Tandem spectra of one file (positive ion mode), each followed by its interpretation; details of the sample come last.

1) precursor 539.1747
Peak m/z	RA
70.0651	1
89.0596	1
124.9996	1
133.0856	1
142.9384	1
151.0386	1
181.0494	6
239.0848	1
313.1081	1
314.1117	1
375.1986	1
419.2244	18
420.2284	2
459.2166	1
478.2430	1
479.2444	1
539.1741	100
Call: No confident match or formula. RT = 2.6 min

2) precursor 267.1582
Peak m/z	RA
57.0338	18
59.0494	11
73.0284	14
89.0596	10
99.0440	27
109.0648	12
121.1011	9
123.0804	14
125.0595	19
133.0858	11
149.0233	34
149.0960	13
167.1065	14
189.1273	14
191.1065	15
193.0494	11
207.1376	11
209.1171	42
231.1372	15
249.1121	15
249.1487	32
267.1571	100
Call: Ion formula probably C15H23O4+. RT = 2.4 min.
Peak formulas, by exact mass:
m/z 267.1571 precursor
m/z 249.1487 C15H21O3+ (loss of H2O)
m/z 231.1372 C15H19O2+ (loss of 2 H2O)
m/z 209.1171 C12H17O3+ (loss of C3H6O)
m/z 207.1376 C13H19O2+ (loss of C2H4O2)
m/z 191.1065 C12H15O2+ (loss of C3H8O2)
m/z 189.1273 C13H17O+ (loss of C2H6O3)
m/z 167.1065 C10H15O2+
m/z 149.0960 C10H13O+
m/z 125.0595 C7H9O2+
m/z 123.0804 C8H11O+
m/z 121.1011 C9H13+
m/z 109.0648 C7H9O+
m/z 99.0440 C5H7O2+
m/z 73.0284 C3H5O2+
m/z 59.0494 C3H7O+
m/z 57.0338 C3H5O+

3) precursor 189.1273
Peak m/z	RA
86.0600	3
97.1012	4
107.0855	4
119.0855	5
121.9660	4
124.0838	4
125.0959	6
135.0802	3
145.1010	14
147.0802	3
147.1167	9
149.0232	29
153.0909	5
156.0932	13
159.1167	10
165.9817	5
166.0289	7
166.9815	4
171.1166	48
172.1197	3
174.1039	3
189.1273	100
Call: The ion is C13H17O+. RT = 2.3 min.
Peak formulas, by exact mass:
m/z 189.1273 precursor
m/z 171.1166 C13H15+ (loss of H2O)
m/z 159.1167 C12H15+ (loss of CH2O)
m/z 156.0932 C12H12+•
m/z 147.1167 C11H15+ (loss of C2H2O)
m/z 147.0802 C10H11O+ (loss of C3H6)
m/z 145.1010 C11H13+ (loss of C2H4O)
m/z 135.0802 C9H11O+ (loss of C4H6)
m/z 125.0959 C8H13O+ (loss of C5H4)
m/z 119.0855 C9H11+ (loss of C4H6O)
m/z 107.0855 C8H11+ (loss of C5H6O)
m/z 97.1012 C7H13+ (loss of C6H4O)

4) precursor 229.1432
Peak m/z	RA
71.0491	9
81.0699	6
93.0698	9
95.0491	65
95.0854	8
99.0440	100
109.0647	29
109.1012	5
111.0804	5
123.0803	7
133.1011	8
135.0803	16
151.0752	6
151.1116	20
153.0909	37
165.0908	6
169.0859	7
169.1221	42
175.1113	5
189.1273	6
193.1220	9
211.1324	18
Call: Ion C12H21O4+, likely [M+H]+ of C12H20O4; structure open. RT = 2.4 min.
Peak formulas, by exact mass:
m/z 211.1324 C12H19O3+ (loss of H2O)
m/z 193.1220 C12H17O2+ (loss of 2 H2O)
m/z 175.1113 C12H15O+ (loss of 3 H2O)
m/z 169.1221 C10H17O2+ (loss of C2H4O2)
m/z 169.0859 C9H13O3+ (loss of C3H8O)
m/z 165.0908 C10H13O2+ (loss of C2H8O2)
m/z 153.0909 C9H13O2+ (loss of C3H8O2)
m/z 151.1116 C10H15O+ (loss of C2H6O3)
m/z 151.0752 C9H11O2+ (loss of C3H10O2)
m/z 135.0803 C9H11O+ (loss of C3H10O3)
m/z 133.1011 C10H13+ (loss of C2H8O4)
m/z 123.0803 C8H11O+
m/z 111.0804 C7H11O+
m/z 109.1012 C8H13+
m/z 109.0647 C7H9O+
m/z 99.0440 C5H7O2+
m/z 95.0854 C7H11+
m/z 95.0491 C6H7O+
m/z 93.0698 C7H9+
m/z 81.0699 C6H9+
m/z 71.0491 C4H7O+

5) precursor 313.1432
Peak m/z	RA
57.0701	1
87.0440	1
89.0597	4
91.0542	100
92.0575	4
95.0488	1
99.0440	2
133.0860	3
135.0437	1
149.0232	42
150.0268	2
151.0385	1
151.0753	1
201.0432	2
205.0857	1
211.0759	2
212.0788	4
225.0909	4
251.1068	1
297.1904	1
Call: [M+H]+ of C19H20O4: Benzyl butyl phthalate, CCCCOC(=O)c1ccccc1C(=O)OCc1ccccc1, or an isomer much like it. Likely class: Benzene and substituted derivatives. RT = 2.4 min.
Structure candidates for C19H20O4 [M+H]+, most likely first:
0.46 Benzyl butyl phthalate, CCCCOC(=O)c1ccccc1C(=O)OCc1ccccc1
0.54 something else
Peak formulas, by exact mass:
m/z 149.0232 C8H5O3+
m/z 91.0542 C7H7+

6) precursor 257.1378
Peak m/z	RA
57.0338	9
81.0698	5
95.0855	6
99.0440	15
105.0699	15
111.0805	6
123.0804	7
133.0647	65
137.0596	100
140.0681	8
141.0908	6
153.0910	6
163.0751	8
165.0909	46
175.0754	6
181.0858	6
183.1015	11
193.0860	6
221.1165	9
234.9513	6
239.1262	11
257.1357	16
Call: The ion is C13H21O5+. RT = 2.4 min.
Peak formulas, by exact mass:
m/z 257.1357 precursor
m/z 221.1165 C13H17O3+ (loss of 2 H2O)
m/z 193.0860 C11H13O3+ (loss of C2H8O2)
m/z 183.1015 C10H15O3+ (loss of C3H6O2)
m/z 181.0858 C10H13O3+ (loss of C3H8O2)
m/z 175.0754 C11H11O2+ (loss of C2H10O3)
m/z 165.0909 C10H13O2+ (loss of C3H8O3)
m/z 163.0751 C10H11O2+ (loss of C3H10O3)
m/z 153.0910 C9H13O2+
m/z 141.0908 C8H13O2+
m/z 137.0596 C8H9O2+
m/z 133.0647 C9H9O+
m/z 123.0804 C8H11O+
m/z 111.0805 C7H11O+
m/z 105.0699 C8H9+
m/z 99.0440 C5H7O2+
m/z 95.0855 C7H11+
m/z 81.0698 C6H9+
m/z 57.0338 C3H5O+

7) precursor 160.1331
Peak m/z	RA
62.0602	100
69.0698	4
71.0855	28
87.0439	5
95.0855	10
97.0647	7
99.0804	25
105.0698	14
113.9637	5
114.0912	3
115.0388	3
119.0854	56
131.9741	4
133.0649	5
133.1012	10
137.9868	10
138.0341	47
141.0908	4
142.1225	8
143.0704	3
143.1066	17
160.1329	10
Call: The ion is C8H18NO2+. RT = 2.6 min.
Peak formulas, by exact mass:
m/z 160.1329 precursor
m/z 143.1066 C8H15O2+ (loss of NH3)
m/z 142.1225 C8H16NO+ (loss of H2O)
m/z 99.0804 C6H11O+ (loss of C2H7NO)
m/z 97.0647 C6H9O+ (loss of C2H9NO)
m/z 95.0855 C7H11+ (loss of CH7NO2)
m/z 87.0439 C4H7O2+ (loss of C4H11N)
m/z 71.0855 C5H11+ (loss of C3H7NO2)
m/z 62.0602 C2H8NO+ (loss of C6H10O)

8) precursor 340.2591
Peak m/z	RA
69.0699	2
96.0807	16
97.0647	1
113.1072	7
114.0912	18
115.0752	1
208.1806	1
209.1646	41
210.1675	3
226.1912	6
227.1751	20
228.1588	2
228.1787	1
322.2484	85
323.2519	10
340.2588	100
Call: The ion is C18H34N3O3+. Likely class: Lactams. RT = 2.5 min.
Peak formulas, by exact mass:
m/z 340.2588 precursor
m/z 322.2484 C18H32N3O2+ (loss of H2O)
m/z 227.1751 C12H23N2O2+
m/z 226.1912 C12H24N3O+
m/z 209.1646 C12H21N2O+
m/z 114.0912 C6H12NO+
m/z 113.1072 C6H13N2+
m/z 96.0807 C6H10N+

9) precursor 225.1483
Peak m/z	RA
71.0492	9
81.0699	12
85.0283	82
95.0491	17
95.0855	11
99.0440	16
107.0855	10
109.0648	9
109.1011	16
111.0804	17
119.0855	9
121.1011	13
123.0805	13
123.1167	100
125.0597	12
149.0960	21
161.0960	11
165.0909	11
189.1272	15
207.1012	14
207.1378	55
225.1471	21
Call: The ion is C13H21O3+. RT = 2.4 min.
Peak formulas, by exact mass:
m/z 225.1471 precursor
m/z 207.1378 C13H19O2+ (loss of H2O)
m/z 189.1272 C13H17O+ (loss of 2 H2O)
m/z 165.0909 C10H13O2+ (loss of C3H8O)
m/z 161.0960 C11H13O+ (loss of C2H8O2)
m/z 149.0960 C10H13O+ (loss of C3H8O2)
m/z 125.0597 C7H9O2+
m/z 123.1167 C9H15+
m/z 123.0805 C8H11O+
m/z 121.1011 C9H13+
m/z 119.0855 C9H11+
m/z 111.0804 C7H11O+
m/z 109.1011 C8H13+
m/z 109.0648 C7H9O+
m/z 107.0855 C8H11+
m/z 99.0440 C5H7O2+
m/z 95.0855 C7H11+
m/z 95.0491 C6H7O+
m/z 85.0283 C4H5O2+
m/z 81.0699 C6H9+
m/z 71.0492 C4H7O+

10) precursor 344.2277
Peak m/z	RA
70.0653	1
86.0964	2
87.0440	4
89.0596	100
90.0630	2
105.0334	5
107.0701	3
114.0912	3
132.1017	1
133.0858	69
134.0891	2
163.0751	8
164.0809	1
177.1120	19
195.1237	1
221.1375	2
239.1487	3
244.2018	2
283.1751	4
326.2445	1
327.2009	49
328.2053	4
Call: Best structure, with high confidence: heptaethylene glycol, OCCOCCOCCOCCOCCOCCOCCO (C14H30O8, [M+NH4]+). Likely class: Organooxygen compounds. RT = 2.5 min.
Structure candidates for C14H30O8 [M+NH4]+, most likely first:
0.95 heptaethylene glycol, OCCOCCOCCOCCOCCOCCOCCO
0.05 something else
Peak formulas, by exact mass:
m/z 327.2009 C14H31O8+ (loss of NH3)
m/z 177.1120 C8H17O4+
m/z 163.0751 C10H11O2+
m/z 133.0858 C6H13O3+
m/z 105.0334 C7H5O+
m/z 89.0596 C4H9O2+

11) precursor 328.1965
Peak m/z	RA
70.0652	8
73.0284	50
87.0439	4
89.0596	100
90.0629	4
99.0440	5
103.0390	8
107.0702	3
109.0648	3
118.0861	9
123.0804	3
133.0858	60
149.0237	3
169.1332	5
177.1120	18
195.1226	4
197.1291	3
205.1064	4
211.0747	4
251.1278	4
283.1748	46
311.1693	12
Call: The ion is C13H30NO8+. Likely class: Carboxylic acids and derivatives. RT = 2.6 min.
Peak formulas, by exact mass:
m/z 311.1693 C13H27O8+ (loss of NH3)
m/z 283.1748 C12H27O7+ (loss of CH3NO)
m/z 177.1120 C8H17O4+
m/z 133.0858 C6H13O3+
m/z 103.0390 C4H7O3+
m/z 99.0440 C5H7O2+
m/z 89.0596 C4H9O2+
m/z 87.0439 C4H7O2+
m/z 73.0284 C3H5O2+

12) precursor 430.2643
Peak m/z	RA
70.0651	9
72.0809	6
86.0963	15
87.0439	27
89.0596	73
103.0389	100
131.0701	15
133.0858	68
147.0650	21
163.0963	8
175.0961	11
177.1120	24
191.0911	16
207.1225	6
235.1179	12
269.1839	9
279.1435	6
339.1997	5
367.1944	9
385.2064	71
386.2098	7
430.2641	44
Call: Ion C18H40NO10+, likely [M+NH4]+ of C18H36O10; structure open. RT = 2.6 min.
Structure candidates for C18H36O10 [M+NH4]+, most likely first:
0.35 CCOC(=O)COCCOCCOCCOCCOCCOCCOCCO
0.13 COC(=O)CCOCCOCCOCCOCCOCCOCCOCCO
0.52 something else
Peak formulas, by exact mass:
m/z 430.2641 precursor
m/z 385.2064 C16H33O10+ (loss of C2H7N)
m/z 367.1944 C16H31O9+ (loss of C2H9NO)
m/z 339.1997 C15H31O8+ (loss of C3H9NO2)
m/z 235.1179 C10H19O6+
m/z 207.1225 C9H19O5+
m/z 191.0911 C8H15O5+
m/z 177.1120 C8H17O4+
m/z 175.0961 C8H15O4+
m/z 163.0963 C7H15O4+
m/z 147.0650 C6H11O4+
m/z 133.0858 C6H13O3+
m/z 131.0701 C6H11O3+
m/z 103.0389 C4H7O3+
m/z 89.0596 C4H9O2+
m/z 87.0439 C4H7O2+

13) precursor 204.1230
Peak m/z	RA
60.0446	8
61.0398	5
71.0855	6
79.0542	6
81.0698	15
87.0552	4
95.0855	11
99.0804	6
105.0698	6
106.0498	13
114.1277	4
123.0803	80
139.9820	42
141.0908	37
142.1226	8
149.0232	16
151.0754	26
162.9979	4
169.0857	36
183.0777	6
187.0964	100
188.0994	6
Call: Ion C9H18NO4+, likely [M+NH4]+ of C9H14O4; structure open. RT = 2.4 min.
Peak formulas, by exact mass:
m/z 187.0964 C9H15O4+ (loss of NH3)
m/z 169.0857 C9H13O3+ (loss of H2O + NH3)
m/z 151.0754 C9H11O2+ (loss of 2 H2O + NH3)
m/z 141.0908 C8H13O2+ (loss of CH5NO2)
m/z 123.0803 C8H11O+ (loss of CH7NO3)
m/z 105.0698 C8H9+ (loss of CH9NO4)
m/z 99.0804 C6H11O+
m/z 95.0855 C7H11+
m/z 81.0698 C6H9+
m/z 79.0542 C6H7+
m/z 71.0855 C5H11+

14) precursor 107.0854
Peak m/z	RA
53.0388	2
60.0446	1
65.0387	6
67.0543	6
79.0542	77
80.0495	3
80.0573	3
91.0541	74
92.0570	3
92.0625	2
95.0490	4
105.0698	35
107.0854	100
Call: The ion is C8H11+. Possibly formed in the source. RT = 2.6 min.
Peak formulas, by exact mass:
m/z 107.0854 precursor
m/z 91.0541 C7H7+ (loss of CH4)
m/z 79.0542 C6H7+ (loss of C2H4)
m/z 67.0543 C5H7+ (loss of C3H4)
m/z 65.0387 C5H5+ (loss of C3H6)

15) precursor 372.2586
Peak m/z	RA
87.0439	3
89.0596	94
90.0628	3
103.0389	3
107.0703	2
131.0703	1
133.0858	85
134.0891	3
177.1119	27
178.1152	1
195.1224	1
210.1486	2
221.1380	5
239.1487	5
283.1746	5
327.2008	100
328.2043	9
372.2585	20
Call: Ion C16H38NO8+, likely [M+NH4]+ of C16H34O8; structure open. Likely class: Organooxygen compounds. RT = 2.4 min.
Structure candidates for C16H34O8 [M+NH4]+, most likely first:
0.20 CCOCCOCCOCCOCCOCCOCCOCCO
0.80 something else
Peak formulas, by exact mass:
m/z 372.2585 precursor
m/z 327.2008 C14H31O8+ (loss of C2H7N)
m/z 283.1746 C12H27O7+ (loss of C4H11NO)
m/z 239.1487 C10H23O6+
m/z 177.1119 C8H17O4+
m/z 133.0858 C6H13O3+
m/z 89.0596 C4H9O2+

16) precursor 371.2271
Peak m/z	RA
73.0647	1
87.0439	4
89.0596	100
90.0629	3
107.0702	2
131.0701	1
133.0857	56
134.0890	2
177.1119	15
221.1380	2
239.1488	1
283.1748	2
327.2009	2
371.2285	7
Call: Best structure, with high confidence: Octaethylene glycol, OCCOCCOCCOCCOCCOCCOCCOCCO (C16H34O9, [M+H]+). Likely class: Organooxygen compounds. RT = 2.6 min.
Structure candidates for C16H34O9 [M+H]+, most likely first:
0.92 Octaethylene glycol, OCCOCCOCCOCCOCCOCCOCCOCCO
0.08 something else
Peak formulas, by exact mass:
m/z 371.2285 precursor
m/z 177.1119 C8H17O4+
m/z 133.0857 C6H13O3+
m/z 89.0596 C4H9O2+
m/z 87.0439 C4H7O2+

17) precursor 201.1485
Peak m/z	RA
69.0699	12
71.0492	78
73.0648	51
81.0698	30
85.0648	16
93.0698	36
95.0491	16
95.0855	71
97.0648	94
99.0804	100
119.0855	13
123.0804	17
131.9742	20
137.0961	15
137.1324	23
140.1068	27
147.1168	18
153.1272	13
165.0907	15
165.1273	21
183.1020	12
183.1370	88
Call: The ion is C11H21O3+. RT = 2.4 min.
Peak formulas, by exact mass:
m/z 183.1370 C11H19O2+ (loss of H2O)
m/z 165.1273 C11H17O+ (loss of 2 H2O)
m/z 153.1272 C10H17O+ (loss of CH4O2)
m/z 147.1168 C11H15+ (loss of 3 H2O)
m/z 137.1324 C10H17+ (loss of CH2O2 + H2O)
m/z 137.0961 C9H13O+ (loss of C2H8O2)
m/z 123.0804 C8H11O+ (loss of C3H10O2)
m/z 119.0855 C9H11+ (loss of C2H10O3)
m/z 99.0804 C6H11O+
m/z 97.0648 C6H9O+
m/z 95.0855 C7H11+
m/z 95.0491 C6H7O+
m/z 93.0698 C7H9+
m/z 85.0648 C5H9O+
m/z 81.0698 C6H9+
m/z 73.0648 C4H9O+
m/z 71.0492 C4H7O+
m/z 69.0699 C5H9+

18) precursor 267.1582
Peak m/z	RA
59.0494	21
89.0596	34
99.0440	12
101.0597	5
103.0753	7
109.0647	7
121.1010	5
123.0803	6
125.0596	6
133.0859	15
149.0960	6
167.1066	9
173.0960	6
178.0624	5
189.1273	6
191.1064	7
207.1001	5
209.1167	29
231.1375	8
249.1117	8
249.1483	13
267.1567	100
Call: Not annotated. RT = 2.6 min

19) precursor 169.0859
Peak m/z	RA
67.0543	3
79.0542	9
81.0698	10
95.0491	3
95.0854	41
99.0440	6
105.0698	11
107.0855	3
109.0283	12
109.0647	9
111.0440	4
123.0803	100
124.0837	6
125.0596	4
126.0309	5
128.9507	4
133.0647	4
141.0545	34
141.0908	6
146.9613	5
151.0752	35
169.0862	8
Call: The ion is C9H13O3+. RT = 2.5 min.
Peak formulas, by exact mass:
m/z 169.0862 precursor
m/z 151.0752 C9H11O2+ (loss of H2O)
m/z 141.0908 C8H13O2+ (loss of CO)
m/z 141.0545 C7H9O3+ (loss of C2H4)
m/z 125.0596 C7H9O2+ (loss of C2H4O)
m/z 123.0803 C8H11O+ (loss of CH2O2)
m/z 109.0647 C7H9O+ (loss of C2H4O2)
m/z 109.0283 C6H5O2+ (loss of C3H8O)
m/z 105.0698 C8H9+ (loss of CH2O2 + H2O)
m/z 99.0440 C5H7O2+ (loss of C4H6O)
m/z 95.0854 C7H11+ (loss of C2H2O3)
m/z 81.0698 C6H9+ (loss of C3H4O3)
m/z 79.0542 C6H7+ (loss of C3H6O3)

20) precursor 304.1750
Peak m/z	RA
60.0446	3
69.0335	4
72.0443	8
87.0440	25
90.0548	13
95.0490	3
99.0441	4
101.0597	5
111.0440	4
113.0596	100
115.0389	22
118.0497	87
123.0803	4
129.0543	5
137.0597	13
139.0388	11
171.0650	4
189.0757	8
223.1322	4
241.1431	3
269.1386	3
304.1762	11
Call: Ion formula probably C14H26NO6+. RT = 2.6 min.
Peak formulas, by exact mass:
m/z 304.1762 precursor
m/z 189.0757 C8H13O5+
m/z 139.0388 C7H7O3+
m/z 137.0597 C8H9O2+
m/z 129.0543 C6H9O3+
m/z 115.0389 C5H7O3+
m/z 113.0596 C6H9O2+
m/z 111.0440 C6H7O2+
m/z 101.0597 C5H9O2+
m/z 99.0441 C5H7O2+
m/z 87.0440 C4H7O2+

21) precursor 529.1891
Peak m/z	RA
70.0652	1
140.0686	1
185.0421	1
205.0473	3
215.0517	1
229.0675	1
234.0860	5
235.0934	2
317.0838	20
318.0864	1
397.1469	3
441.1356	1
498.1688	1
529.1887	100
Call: Ion C22H34NaO13+, likely [M+Na]+ of C22H34O13; structure open. RT = 2.4 min.
Peak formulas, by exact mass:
m/z 529.1887 precursor
m/z 397.1469 C17H26NaO9+
m/z 317.0838 C11H18NaO9+
m/z 235.0934 C11H16NaO4+
m/z 234.0860 C11H15NaO4+•
m/z 229.0675 C8H14NaO6+
m/z 205.0473 C9H10NaO4+

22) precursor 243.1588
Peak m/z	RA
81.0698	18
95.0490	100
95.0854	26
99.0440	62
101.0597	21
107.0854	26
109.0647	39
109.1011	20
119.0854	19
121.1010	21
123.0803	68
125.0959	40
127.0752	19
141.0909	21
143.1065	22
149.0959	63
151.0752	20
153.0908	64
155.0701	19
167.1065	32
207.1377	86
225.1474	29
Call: Ion C13H23O4+, likely [M+H]+ of C13H22O4; structure open. RT = 2.6 min.
Peak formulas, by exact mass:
m/z 225.1474 C13H21O3+ (loss of H2O)
m/z 207.1377 C13H19O2+ (loss of 2 H2O)
m/z 167.1065 C10H15O2+ (loss of C3H8O2)
m/z 155.0701 C8H11O3+ (loss of C5H12O)
m/z 153.0908 C9H13O2+ (loss of C4H10O2)
m/z 149.0959 C10H13O+ (loss of C3H10O3)
m/z 143.1065 C8H15O2+
m/z 141.0909 C8H13O2+
m/z 127.0752 C7H11O2+
m/z 125.0959 C8H13O+
m/z 123.0803 C8H11O+
m/z 121.1010 C9H13+
m/z 119.0854 C9H11+
m/z 109.1011 C8H13+
m/z 109.0647 C7H9O+
m/z 107.0854 C8H11+
m/z 101.0597 C5H9O2+
m/z 99.0440 C5H7O2+
m/z 95.0854 C7H11+
m/z 95.0490 C6H7O+
m/z 81.0698 C6H9+

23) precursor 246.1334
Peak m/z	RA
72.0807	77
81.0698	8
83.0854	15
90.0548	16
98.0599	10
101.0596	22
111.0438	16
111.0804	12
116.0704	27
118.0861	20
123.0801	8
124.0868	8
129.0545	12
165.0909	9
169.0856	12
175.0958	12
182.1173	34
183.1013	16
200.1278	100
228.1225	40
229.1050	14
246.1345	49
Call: Ion C11H20NO5+, likely [M+H]+ of C11H19NO5; structure open. Likely class: Carboxylic acids and derivatives. RT = 2.6 min.
Peak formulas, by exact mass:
m/z 246.1345 precursor
m/z 228.1225 C11H18NO4+ (loss of H2O)
m/z 200.1278 C10H18NO3+ (loss of CH2O2)
m/z 183.1013 C10H15O3+ (loss of CH5NO2)
m/z 182.1173 C10H16NO2+ (loss of CH2O2 + H2O)
m/z 175.0958 C8H15O4+ (loss of C3H5NO)
m/z 169.0856 C9H13O3+ (loss of C2H7NO2)
m/z 165.0909 C10H13O2+ (loss of CH7NO3)
m/z 129.0545 C6H9O3+
m/z 123.0801 C8H11O+
m/z 118.0861 C5H12NO2+
m/z 116.0704 C5H10NO2+
m/z 111.0804 C7H11O+
m/z 111.0438 C6H7O2+
m/z 101.0596 C5H9O2+
m/z 98.0599 C5H8NO+
m/z 90.0548 C3H8NO2+
m/z 83.0854 C6H11+
m/z 81.0698 C6H9+
m/z 72.0807 C4H10N+

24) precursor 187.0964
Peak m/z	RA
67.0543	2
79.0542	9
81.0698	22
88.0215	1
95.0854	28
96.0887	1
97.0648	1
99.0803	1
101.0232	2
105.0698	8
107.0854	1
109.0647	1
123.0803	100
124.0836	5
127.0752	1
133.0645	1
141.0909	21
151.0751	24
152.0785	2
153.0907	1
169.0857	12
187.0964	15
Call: The ion is C9H15O4+. RT = 2.5 min.
Peak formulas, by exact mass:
m/z 187.0964 precursor
m/z 169.0857 C9H13O3+ (loss of H2O)
m/z 151.0751 C9H11O2+ (loss of 2 H2O)
m/z 141.0909 C8H13O2+ (loss of CH2O2)
m/z 123.0803 C8H11O+ (loss of CH2O2 + H2O)
m/z 105.0698 C8H9+ (loss of CH6O4)
m/z 95.0854 C7H11+ (loss of C2H4O4)
m/z 81.0698 C6H9+
m/z 79.0542 C6H7+

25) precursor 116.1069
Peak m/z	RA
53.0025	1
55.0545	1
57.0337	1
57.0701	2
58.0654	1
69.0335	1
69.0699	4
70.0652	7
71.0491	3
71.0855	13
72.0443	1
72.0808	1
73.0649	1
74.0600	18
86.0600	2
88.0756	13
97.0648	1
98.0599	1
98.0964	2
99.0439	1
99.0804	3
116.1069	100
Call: The ion is C6H14NO+. Likely class: Fatty Acyls. RT = 2.5 min.
Peak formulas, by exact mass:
m/z 116.1069 precursor
m/z 99.0804 C6H11O+ (loss of NH3)
m/z 98.0964 C6H12N+ (loss of H2O)
m/z 88.0756 C4H10NO+ (loss of C2H4)
m/z 86.0600 C4H8NO+ (loss of C2H6)
m/z 74.0600 C3H8NO+ (loss of C3H6)
m/z 72.0808 C4H10N+ (loss of C2H4O)
m/z 71.0855 C5H11+ (loss of CH3NO)
m/z 71.0491 C4H7O+ (loss of C2H7N)
m/z 70.0652 C4H8N+ (loss of C2H6O)
m/z 69.0699 C5H9+ (loss of CH5NO)
m/z 58.0654 C3H8N+ (loss of C3H6O)
m/z 57.0701 C4H9+ (loss of C2H5NO)
m/z 57.0337 C3H5O+ (loss of C3H9N)
m/z 55.0545 C4H7+ (loss of C2H7NO)

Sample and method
Mass spectrometer: Q Exactive
Study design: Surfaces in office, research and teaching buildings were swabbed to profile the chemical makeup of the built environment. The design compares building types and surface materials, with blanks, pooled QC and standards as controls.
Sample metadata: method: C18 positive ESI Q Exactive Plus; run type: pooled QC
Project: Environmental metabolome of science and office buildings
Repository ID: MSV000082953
